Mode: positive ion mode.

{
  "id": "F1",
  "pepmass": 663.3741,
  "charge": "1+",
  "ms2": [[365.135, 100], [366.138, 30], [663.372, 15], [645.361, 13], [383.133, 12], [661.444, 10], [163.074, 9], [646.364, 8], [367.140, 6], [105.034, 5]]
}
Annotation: C40H50F3N2O3+ fits the precursor and fragments; [M+H]+ of C40H49F3N2O3. Structure not assigned. Retention 430 s.
Peak formulas, by exact mass: 663.372 precursor; 645.361 C40H48F3N2O2+ loss of H2O; 163.074 C10H11O2+

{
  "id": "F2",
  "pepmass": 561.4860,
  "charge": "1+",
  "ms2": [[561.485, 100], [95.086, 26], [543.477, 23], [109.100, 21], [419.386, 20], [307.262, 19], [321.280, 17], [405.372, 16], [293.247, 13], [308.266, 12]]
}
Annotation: The ion is C36H65O4+. Class: Fatty Acyls. Retention 432 s.
Peak formulas, by exact mass: 561.485 precursor; 543.477 C36H63O3+ loss of H2O; 419.386 C28H51O2+; 405.372 C27H49O2+; 307.262 C20H35O2+; 293.247 C19H33O2+; 109.100 C8H13+; 95.086 C7H11+

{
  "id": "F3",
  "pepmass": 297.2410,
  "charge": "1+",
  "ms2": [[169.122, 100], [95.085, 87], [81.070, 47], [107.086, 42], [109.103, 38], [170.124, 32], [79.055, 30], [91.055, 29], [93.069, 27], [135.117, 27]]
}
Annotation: The ion is C18H33O3+. Retention 444 s.
Peak formulas, by exact mass: 169.122 C10H17O2+; 135.117 C10H15+; 107.086 C8H11+; 95.085 C7H11+; 93.069 C7H9+; 81.070 C6H9+; 79.055 C6H7+

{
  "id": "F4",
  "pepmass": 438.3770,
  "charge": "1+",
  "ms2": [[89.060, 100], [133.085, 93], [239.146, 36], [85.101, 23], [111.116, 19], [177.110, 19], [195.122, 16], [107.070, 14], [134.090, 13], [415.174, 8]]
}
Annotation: Likely formula C23H48O6 ([M+NH4]+, ion C23H52NO6+). Class: Organooxygen compounds. Retention 456 s.
Possible structures for C23H48O6 [M+NH4]+ (probability): 2-[2-[2-[2-(2-tridecoxyethoxy)ethoxy]ethoxy]ethoxy]ethanol, CCCCCCCCCCCCCOCCOCCOCCOCCOCCO: 0.30; other: 0.70
Peak formulas, by exact mass: 195.122 C8H19O5+; 111.116 C8H15+; 107.070 C4H11O3+; 85.101 C6H13+

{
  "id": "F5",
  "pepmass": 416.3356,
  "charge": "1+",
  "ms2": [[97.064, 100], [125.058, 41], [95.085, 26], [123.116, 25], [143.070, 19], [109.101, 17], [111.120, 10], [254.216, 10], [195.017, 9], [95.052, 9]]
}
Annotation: The ion is C23H46NO5+. Retention 541 s.
Peak formulas, by exact mass: 143.070 C7H11O3+; 123.116 C9H15+; 109.101 C8H13+; 97.064 C6H9O+; 95.085 C7H11+

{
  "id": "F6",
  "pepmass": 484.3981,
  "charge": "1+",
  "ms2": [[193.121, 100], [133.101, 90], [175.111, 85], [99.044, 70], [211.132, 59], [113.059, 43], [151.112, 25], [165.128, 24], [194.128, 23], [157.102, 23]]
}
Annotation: Likely formula C28H50O5 ([M+NH4]+, ion C28H54NO5+). Retention 586 s.
Peak formulas, by exact mass: 211.132 C12H19O3+; 193.121 C12H17O2+; 175.111 C12H15O+; 151.112 C10H15O+; 133.101 C10H13+; 113.059 C6H9O2+; 99.044 C5H7O2+

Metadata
Organism: Homo sapiens
Instrument: maXis
Study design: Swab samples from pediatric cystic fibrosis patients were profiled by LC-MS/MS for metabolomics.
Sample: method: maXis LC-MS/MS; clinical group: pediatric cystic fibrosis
Title: Pediatric CF samples
MassIVE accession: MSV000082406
